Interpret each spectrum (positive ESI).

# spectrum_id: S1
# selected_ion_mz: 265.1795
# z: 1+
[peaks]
265.180 = 100 precursor
247.169 = 41 C16H23O2+ loss of H2O
145.101 = 14
159.117 = 13 C12H15+
205.122 = 11 C13H17O2+ loss of C3H8O
191.107 = 11 C12H15O2+ loss of C4H10O
201.164 = 10 C15H21+ loss of CH2O2 + H2O
219.138 = 10 C14H19O2+ loss of C2H6O
247.133 = 8
219.174 = 7 C15H23O+ loss of CH2O2
121.101 = 7
119.086 = 6 C9H11+
105.070 = 6 C8H9+
173.132 = 6 C13H17+ loss of C3H8O3
163.112 = 5 C11H15O+
107.086 = 5 C8H11+
109.102 = 5 C8H13+
95.086 = 5 C7H11+
131.086 = 5 C10H11+
133.101 = 5
205.158 = 5 C14H21O+ loss of C2H4O2
149.096 = 5
187.148 = 5 C14H19+ loss of C2H6O3
81.070 = 5 C6H9+
187.112 = 4 C13H15O+ loss of C3H10O2
135.080 = 4
233.154 = 4 C15H21O2+ loss of CH4O
177.127 = 4 C12H17O+ loss of C4H8O2
177.091 = 4 C11H13O2+ loss of C5H12O
147.116 = 4 C11H15+
233.117 = 4
123.081 = 3
93.070 = 3 C7H9+
201.128 = 3 C14H17O+ loss of C2H8O2
135.117 = 3 C10H15+
173.096 = 3
Interpretation: Likely formula C16H24O3 ([M+H]+, ion C16H25O3+). Confidence 0.86. Retention 9.5 min.

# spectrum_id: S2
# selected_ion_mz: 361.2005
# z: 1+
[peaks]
361.200 = 100 precursor
343.190 = 48 C21H27O4+ loss of H2O
283.169 = 33 C19H23O2+ loss of C2H6O3
107.086 = 31 C8H11+
145.101 = 30
119.086 = 29 C9H11+
95.086 = 28 C7H11+
343.228 = 26
149.096 = 25
109.065 = 24 C7H9O+
135.080 = 24
329.175 = 24 C20H25O4+ loss of CH4O
121.101 = 24
157.101 = 24 C12H13+
315.196 = 24 C20H27O3+ loss of CH2O2
109.101 = 23 C8H13+
105.070 = 22 C8H9+
133.101 = 22
123.081 = 22
161.096 = 22
93.070 = 22 C7H9+
301.180 = 21 C19H25O3+ loss of C2H4O2
171.116 = 21 C13H15+
159.117 = 21 C12H15+
131.086 = 20 C10H11+
81.070 = 20 C6H9+
147.117 = 20 C11H15+
173.132 = 19 C13H17+
325.180 = 18 C21H25O3+ loss of 2 H2O
213.127 = 17 C15H17O+
185.132 = 17 C14H17+
297.185 = 17 C20H25O2+ loss of CH2O2 + H2O
231.138 = 17 C15H19O2+
137.096 = 16 C9H13O+
255.174 = 16 C18H23O+
173.096 = 16
Interpretation: Ion formula C21H29O5+; adduct and structure open. Confidence 1.00. Retention 9.5 min.

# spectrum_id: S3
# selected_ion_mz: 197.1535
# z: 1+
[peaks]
141.091 = 100 C8H13O2+ loss of C4H8
95.086 = 91 C7H11+
123.081 = 78
137.133 = 51 C10H17+ loss of C2H4O2
155.143 = 45 C10H19O+ loss of C2H2O
197.154 = 28 precursor
83.086 = 19 C6H11+
81.070 = 19 C6H9+
99.081 = 15 C6H11O+ loss of C6H10O
179.107 = 13
109.101 = 13 C8H13+ loss of C4H8O2
151.148 = 13 C11H19+ loss of CH2O2
123.044 = 7
133.101 = 6
137.096 = 6 C9H13O+ loss of C3H8O
165.055 = 6
151.112 = 6 C10H15O+ loss of C2H6O
137.060 = 6
107.086 = 5 C8H11+ loss of C4H10O2
93.070 = 5 C7H9+
109.065 = 4 C7H9O+ loss of C5H12O
135.117 = 4 C10H15+ loss of C2H6O2
Interpretation: Ion formula C12H21O2+; adduct and structure open. Confidence 1.00. Retention 9.5 min.

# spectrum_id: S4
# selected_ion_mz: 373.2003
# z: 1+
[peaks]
373.199 = 100 precursor
355.190 = 29 C22H27O4+ loss of H2O
119.086 = 19 C9H11+
95.086 = 18 C7H11+
107.086 = 18 C8H11+
133.101 = 17
109.101 = 17 C8H13+
355.227 = 17
121.101 = 16
88.076 = 15
145.101 = 15
161.096 = 15
109.065 = 14 C7H9O+
313.180 = 14 C20H25O3+ loss of C2H4O2
123.080 = 14
149.096 = 13
341.175 = 13 C21H25O4+ loss of CH4O
93.070 = 13 C7H9+
81.070 = 13 C6H9+
171.117 = 12 C13H15+
327.196 = 12 C21H27O3+ loss of CH2O2
157.101 = 12 C12H13+
159.117 = 12 C12H15+
147.117 = 12 C11H15+
135.081 = 12
225.128 = 12 C16H17O+
147.081 = 11 C10H11O+
187.112 = 11 C13H15O+
131.086 = 11 C10H11+
105.070 = 11 C8H9+
183.117 = 11 C14H15+
197.133 = 11 C15H17+
229.123 = 10 C15H17O2+
199.112 = 10 C14H15O+
295.170 = 10 C20H23O2+ loss of C2H6O3
173.132 = 10 C13H17+
Interpretation: Ion formula C22H29O5+; adduct and structure open. Confidence 1.00. Retention 9.5 min.
Ranked candidates for C22H30O6 [M+H-H2O]+: Neoquassin, COC1=CC(C)C2CC3OC(O)CC4C(C)=C(OC)C(=O)C(C2(C)C1=O)C34C (30%); not listed (70%)

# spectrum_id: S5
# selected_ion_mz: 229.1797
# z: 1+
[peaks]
155.143 = 100 C10H19O+ loss of C3H6O2
197.154 = 83 C12H21O2+ loss of CH4O
141.091 = 75 C8H13O2+ loss of C5H12O
137.133 = 45 C10H17+ loss of C3H8O3
123.081 = 37
95.086 = 36 C7H11+
169.159 = 18 C11H21O+ loss of C2H4O2
81.070 = 10 C6H9+
83.086 = 9 C6H11+
183.117 = 8
151.148 = 7 C11H19+ loss of C2H6O3
211.112 = 6
201.127 = 5
99.081 = 5 C6H11O+
109.101 = 5 C8H13+
127.112 = 4 C8H15O+
139.112 = 4 C9H15O+ loss of C4H10O2
Interpretation: Likely formula C13H24O3 ([M+H]+, ion C13H25O3+). Confidence 0.99. Retention 9.5 min.

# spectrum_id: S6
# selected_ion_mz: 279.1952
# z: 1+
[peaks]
279.195 = 100 precursor
233.154 = 48 C15H21O2+ loss of C2H6O
261.185 = 21 C17H25O2+ loss of H2O
219.138 = 16 C14H19O2+ loss of C3H8O
223.133 = 16 C13H19O3+ loss of C4H8
177.091 = 12 C11H13O2+
261.149 = 11
205.122 = 11 C13H17O2+ loss of C4H10O
247.133 = 9
201.127 = 8 C14H17O+ loss of C3H10O2
173.133 = 8 C13H17+
159.117 = 7 C12H15+
119.086 = 7 C9H11+
133.101 = 6
233.188 = 6
145.101 = 6
107.086 = 6 C8H11+
95.086 = 6 C7H11+
177.127 = 6 C12H17O+
121.101 = 6
191.143 = 5 C13H19O+ loss of C4H8O2
131.086 = 5 C10H11+
81.070 = 5 C6H9+
109.101 = 5 C8H13+
149.096 = 5
219.173 = 5
161.096 = 5
219.102 = 5
173.096 = 4
187.112 = 4
93.070 = 4 C7H9+
163.112 = 4 C11H15O+
159.081 = 4
229.122 = 4
147.117 = 4 C11H15+
135.081 = 4
Interpretation: Likely formula C17H26O3 ([M+H]+, ion C17H27O3+). Confidence 0.85. Retention 9.5 min.

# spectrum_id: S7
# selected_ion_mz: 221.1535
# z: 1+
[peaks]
221.153 = 100 precursor
161.132 = 36 C12H17+ loss of C2H4O2
133.101 = 19
119.086 = 15 C9H11+
161.096 = 10
175.148 = 9 C13H19+ loss of CH2O2
105.070 = 8 C8H9+
151.075 = 8 C9H11O2+ loss of C5H10
147.117 = 8 C11H15+ loss of C3H6O2
95.086 = 8 C7H11+
203.143 = 7 C14H19O+ loss of H2O
81.070 = 6 C6H9+
175.112 = 6 C12H15O+ loss of C2H6O
93.070 = 6 C7H9+
107.086 = 6 C8H11+
121.101 = 6
109.065 = 5 C7H9O+
203.106 = 5
165.091 = 5 C10H13O2+ loss of C4H8
147.080 = 5 C10H11O+ loss of C4H10O
179.143 = 5 C12H19O+ loss of C2H2O
109.101 = 5 C8H13+
179.107 = 5 C11H15O2+ loss of C3H6
135.117 = 4 C10H15+ loss of C4H6O2
137.096 = 4 C9H13O+ loss of C5H8O
123.081 = 4
185.132 = 4 C14H17+ loss of 2 H2O
163.112 = 4 C11H15O+ loss of C3H6O
145.101 = 3
157.101 = 3 C12H13+ loss of C2H8O2
91.055 = 3 C7H7+
85.029 = 3 C4H5O2+
121.065 = 3 C8H9O+
159.117 = 3 C12H15+ loss of C2H6O2
203.180 = 3
137.060 = 2 C8H9O2+ loss of C6H12
Interpretation: Ion formula C14H21O2+; adduct and structure open. Confidence 1.00. Retention 9.6 min.

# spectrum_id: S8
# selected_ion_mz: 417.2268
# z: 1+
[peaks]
417.225 = 100 precursor
107.086 = 46 C8H11+
121.101 = 37
95.086 = 36 C7H11+
399.260 = 36
119.086 = 34 C9H11+
109.102 = 33 C8H13+
133.101 = 31
93.070 = 30 C7H9+
175.112 = 29 C12H15O+
145.101 = 28
149.096 = 28
105.070 = 27 C8H9+
135.081 = 26
161.096 = 26
123.081 = 25
399.208 = 25
81.070 = 24 C6H9+
109.065 = 24 C7H9O+
157.101 = 23 C12H13+
381.247 = 22
159.117 = 22 C12H15+
147.117 = 22 C11H15+
402.063 = 21
189.128 = 20 C13H17O+
95.050 = 20 C6H7O+
151.112 = 19 C10H15O+
131.086 = 19 C10H11+
171.117 = 19 C13H15+
143.086 = 19 C11H11+
187.111 = 18 C13H15O+
185.132 = 18 C14H17+
123.117 = 18 C9H15+
173.096 = 17
201.128 = 17 C14H17O+
371.220 = 17
Interpretation: Ion formula C24H33O6+; adduct and structure open. Confidence 1.00. Retention 9.6 min.

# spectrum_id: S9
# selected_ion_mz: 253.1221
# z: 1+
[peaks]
235.112 = 100 C17H15O+ loss of H2O
175.075 = 94 C11H11O2+ loss of C6H6
253.122 = 60 precursor
221.154 = 16
207.081 = 12 C15H11O+ loss of C2H6O
119.086 = 10 C9H11+
179.107 = 6
105.034 = 6 C7H5O+
235.167 = 6
95.086 = 5 C7H11+
220.088 = 5
175.148 = 5
161.096 = 5
133.101 = 4
167.107 = 4
109.065 = 4 C7H9O+
Interpretation: Likely formula C17H16O2 ([M+H]+, ion C17H17O2+). Confidence 0.95. Retention 9.7 min.

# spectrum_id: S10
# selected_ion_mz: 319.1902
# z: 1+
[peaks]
319.190 = 100 precursor
301.180 = 65 C19H25O3+ loss of H2O
273.185 = 45 C18H25O2+ loss of CH2O2
107.086 = 41 C8H11+
301.216 = 39
133.101 = 35
95.086 = 34 C7H11+
121.101 = 33
109.102 = 32 C8H13+
259.169 = 32 C17H23O2+ loss of C2H4O2
81.070 = 30 C6H9+
159.117 = 29 C12H15+
255.174 = 29 C18H23O+ loss of CH2O2 + H2O
109.065 = 28 C7H9O+
283.169 = 27 C19H23O2+ loss of 2 H2O
93.070 = 27 C7H9+
171.117 = 27 C13H15+
157.101 = 27 C12H13+
145.101 = 27
119.086 = 26 C9H11+
105.070 = 26 C8H9+
147.117 = 25 C11H15+
173.132 = 25 C13H17+
175.112 = 24 C12H15O+
185.133 = 24 C14H17+
161.096 = 23
241.159 = 23 C17H21O+ loss of C2H6O3
287.164 = 22 C18H23O3+ loss of CH4O
135.080 = 21
301.144 = 21
149.096 = 21
135.117 = 21 C10H15+
245.153 = 21 C16H21O2+ loss of C3H6O2
217.123 = 21 C14H17O2+
199.148 = 20 C15H19+
123.117 = 19 C9H15+
Interpretation: Ion formula C19H27O4+; adduct and structure open. Confidence 1.00. Retention 9.7 min.

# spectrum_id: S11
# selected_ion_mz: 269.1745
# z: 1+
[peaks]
195.138 = 100 C12H19O2+ loss of C3H6O2
109.102 = 26 C8H13+
149.132 = 18 C11H17+
139.075 = 15 C8H11O2+
135.081 = 15
151.148 = 14 C11H19+
137.096 = 14 C9H13O+
95.086 = 12 C7H11+
269.176 = 12 precursor
191.143 = 12 C13H19O+ loss of C2H6O3
107.086 = 11 C8H11+
167.143 = 10 C11H19O+
193.159 = 9 C13H21O+ loss of C2H4O3
125.096 = 7 C8H13O+
119.086 = 7 C9H11+
237.148 = 7 C14H21O3+ loss of CH4O
121.101 = 7
81.071 = 7 C6H9+
105.034 = 6 C7H5O+
123.117 = 6 C9H15+
175.148 = 6 C13H19+ loss of C2H6O4
111.081 = 5 C7H11O+
135.117 = 5 C10H15+
153.091 = 5 C9H13O2+
123.081 = 5
145.101 = 5
133.101 = 5
93.070 = 5 C7H9+
233.154 = 5 C15H21O2+ loss of 2 H2O
173.133 = 4 C13H17+ loss of C2H8O4
177.127 = 4 C12H17O+ loss of C3H8O3
251.124 = 4
209.133 = 4
Interpretation: Likely formula C15H24O4 ([M+H]+, ion C15H25O4+). Confidence 0.90. Retention 9.7 min.

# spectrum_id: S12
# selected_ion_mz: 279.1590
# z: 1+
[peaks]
261.149 = 100 C16H21O3+ loss of H2O
279.160 = 69 precursor
219.138 = 48 C14H19O2+ loss of C2H4O2
235.169 = 39 C15H23O2+ loss of CO2
177.091 = 38 C11H13O2+
161.096 = 36
233.153 = 34 C15H21O2+ loss of CH2O2
159.117 = 24 C12H15+
173.133 = 22 C13H17+
261.185 = 22
107.086 = 20 C8H11+
177.127 = 19 C12H17O+
179.107 = 19 C11H15O2+
133.101 = 19
121.101 = 18
201.127 = 17 C14H17O+ loss of C2H6O3
145.101 = 17
95.086 = 17 C7H11+
119.086 = 17 C9H11+
205.122 = 17 C13H17O2+ loss of C3H6O2
247.133 = 16 C15H19O3+ loss of CH4O
135.080 = 16
131.086 = 14 C10H11+
191.143 = 14 C13H19O+ loss of C3H4O3
109.102 = 13 C8H13+
215.143 = 13 C15H19O+ loss of CH2O2 + H2O
121.065 = 13 C8H9O+
149.096 = 13
191.107 = 12 C12H15O2+ loss of C4H8O2
105.070 = 12 C8H9+
163.112 = 12 C11H15O+
147.117 = 12 C11H15+
173.096 = 11
203.106 = 11 C13H15O2+ loss of C3H8O2
137.096 = 11 C9H13O+
93.070 = 11 C7H9+
Interpretation: Likely formula C16H22O4 ([M+H]+, ion C16H23O4+). Confidence 0.87. Retention 9.8 min.

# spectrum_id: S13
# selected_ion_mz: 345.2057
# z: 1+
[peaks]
345.205 = 100 precursor
327.195 = 46 C21H27O3+ loss of H2O
107.086 = 31 C8H11+
119.086 = 29 C9H11+
285.185 = 28 C19H25O2+ loss of C2H4O2
95.086 = 26 C7H11+
299.200 = 25 C20H27O2+ loss of CH2O2
109.101 = 25 C8H13+
133.101 = 25
121.102 = 24
145.101 = 24
327.159 = 22
285.149 = 22 C18H21O3+ loss of C3H8O
159.117 = 21 C12H15+
313.180 = 21 C20H25O3+ loss of CH4O
93.070 = 21 C7H9+
157.101 = 21 C12H13+
109.065 = 20 C7H9O+
161.096 = 20
309.185 = 19 C21H25O2+ loss of 2 H2O
81.070 = 19 C6H9+
267.174 = 19 C19H23O+ loss of C2H6O3
171.117 = 19 C13H15+
299.164 = 18 C19H23O3+ loss of C2H6O
313.143 = 18
105.070 = 18 C8H9+
149.096 = 17
239.143 = 17 C17H19O+
123.081 = 17
197.132 = 17 C15H17+
262.021 = 17
173.096 = 16
135.080 = 16
174.989 = 16
147.117 = 16 C11H15+
173.132 = 15 C13H17+
Interpretation: Ion formula C21H29O4+; adduct and structure open. Confidence 1.00. Retention 9.9 min.

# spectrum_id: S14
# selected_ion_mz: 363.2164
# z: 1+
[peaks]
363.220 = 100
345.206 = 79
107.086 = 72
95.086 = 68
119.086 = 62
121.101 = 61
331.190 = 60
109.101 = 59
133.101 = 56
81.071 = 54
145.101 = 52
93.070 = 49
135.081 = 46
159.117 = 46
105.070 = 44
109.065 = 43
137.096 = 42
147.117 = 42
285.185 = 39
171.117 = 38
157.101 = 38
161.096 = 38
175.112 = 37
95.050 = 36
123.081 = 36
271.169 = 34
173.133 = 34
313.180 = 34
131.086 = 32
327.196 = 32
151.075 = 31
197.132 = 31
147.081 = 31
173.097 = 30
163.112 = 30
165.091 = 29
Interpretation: Unassigned. Retention 9.9 min.

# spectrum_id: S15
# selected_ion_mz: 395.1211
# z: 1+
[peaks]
186.052 = 100 C9H7F3N+ (*N=C(C)c1cccc(C(F)(F)F)c1)
148.076 = 26 C9H10NO+
116.050 = 14
134.060 = 9 C8H8NO+
145.026 = 9 C7H4F3+ (*c1cccc(C(F)(F)F)c1)
117.058 = 5
Interpretation: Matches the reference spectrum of Trifloxystrobin CGA 321113. Formula C19H17F3N2O4, ion [M+H]+, structure CON=C(C(=O)O)c1ccccc1CON=C(C)c1cccc(C(F)(F)F)c1. Retention 9.9 min.

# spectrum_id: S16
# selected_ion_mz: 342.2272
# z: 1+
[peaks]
279.195 = 100 C17H27O3+ loss of CH5NO2
275.164 = 87 C17H23O3+ loss of CH9NO2
293.174 = 53 C17H25O4+ loss of CH7NO
229.159 = 51 C16H21O+
149.096 = 42
325.202 = 40 C18H29O5+ loss of NH3
247.169 = 32 C16H23O2+ loss of C2H9NO3
191.107 = 24
257.153 = 21 C17H21O2+ loss of CH11NO3
201.163 = 19 C15H21+
219.101 = 19
311.185 = 18 C17H27O5+ loss of CH5N
195.138 = 15 C12H19O2+
237.111 = 13
269.138 = 13 C14H21O5+ loss of C4H11N
223.132 = 13 C13H19O3+
265.179 = 11 C16H25O3+ loss of C2H7NO2
107.086 = 11 C8H11+
215.143 = 11 C15H19O+
209.116 = 10 C12H17O3+
109.101 = 10 C8H13+
207.138 = 10 C13H19O2+
95.086 = 10 C7H11+
163.112 = 9 C11H15O+
145.101 = 9
165.091 = 9 C10H13O2+
133.101 = 9
139.075 = 8 C8H11O2+
187.148 = 8 C14H19+
121.101 = 8
119.086 = 8 C9H11+
251.126 = 7
231.174 = 7 C16H23O+
158.976 = 7
175.112 = 7 C12H15O+
173.096 = 7
Interpretation: Ion formula C18H32NO5+; adduct and structure open. Confidence 1.00. Retention 9.9 min.

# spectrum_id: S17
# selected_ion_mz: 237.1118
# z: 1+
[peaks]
209.117 = 100 C12H17O3+ loss of CO
153.055 = 28 C8H9O3+ loss of C5H8O
111.044 = 25 C6H7O2+
191.107 = 22 C12H15O2+ loss of CH2O2
181.049 = 21 C9H9O4+ loss of C4H8
237.110 = 21 precursor
107.086 = 15 C8H11+
181.122 = 15 C11H17O2+ loss of C2O2
219.137 = 13
121.101 = 13
163.112 = 12 C11H15O+ loss of C2H2O3
191.143 = 12
159.117 = 11 C12H15+ loss of CH2O4
125.060 = 11 C7H9O2+
95.086 = 11 C7H11+
145.101 = 10
219.101 = 10 C13H15O3+ loss of H2O
149.096 = 10
177.127 = 10
83.050 = 9 C5H7O+
93.070 = 9 C7H9+
135.117 = 9 C10H15+
109.101 = 9 C8H13+
194.096 = 8
105.070 = 8 C8H9+
177.091 = 8 C11H13O2+ loss of C2H4O2
219.174 = 8
119.086 = 8 C9H11+
81.070 = 8 C6H9+
111.081 = 8 C7H11O+
173.133 = 7
201.164 = 7
133.101 = 7
135.081 = 7
131.086 = 6 C10H11+
149.133 = 6 C11H17+ loss of C2O4
Interpretation: Ion formula C13H17O4+; adduct and structure open. Confidence 0.99. Retention 10.0 min.

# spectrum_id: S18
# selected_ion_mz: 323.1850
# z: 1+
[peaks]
323.186 = 100 precursor
291.160 = 53 C17H23O4+ loss of CH4O
305.175 = 36 C18H25O4+ loss of H2O
263.165 = 19 C16H23O3+ loss of C2H4O2
245.153 = 15 C16H21O2+ loss of C2H6O3
239.128 = 11 C13H19O4+ loss of C5H8O
249.111 = 10
207.101 = 9 C12H15O3+
231.138 = 8 C15H19O2+ loss of C3H8O3
119.086 = 7 C9H11+
161.096 = 7
121.101 = 6
133.101 = 6
189.091 = 5 C12H13O2+
107.086 = 5 C8H11+
95.086 = 5 C7H11+
217.158 = 5 C15H21O+
199.148 = 5 C15H19+
109.101 = 5 C8H13+
273.148 = 4 C17H21O3+ loss of CH6O2
203.106 = 4 C13H15O2+
147.080 = 4 C10H11O+
81.070 = 4 C6H9+
157.101 = 4 C12H13+
185.132 = 4 C14H17+
123.081 = 4
191.106 = 4 C12H15O2+
105.070 = 4 C8H9+
133.065 = 3 C9H9O+
147.117 = 3 C11H15+
179.107 = 3 C11H15O2+
175.148 = 3 C13H19+
165.091 = 3 C10H13O2+
235.095 = 3
175.111 = 3 C12H15O+
137.096 = 3 C9H13O+
Interpretation: Likely formula C18H26O5 ([M+H]+, ion C18H27O5+). Confidence 0.95. Retention 10.0 min.

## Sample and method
Source given for the study: environmental samples
MS platform: Q Exactive
Preparation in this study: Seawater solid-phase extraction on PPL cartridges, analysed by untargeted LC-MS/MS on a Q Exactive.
Extract: PPL solid-phase extraction
Material: coastal sea water DOM
Dataset: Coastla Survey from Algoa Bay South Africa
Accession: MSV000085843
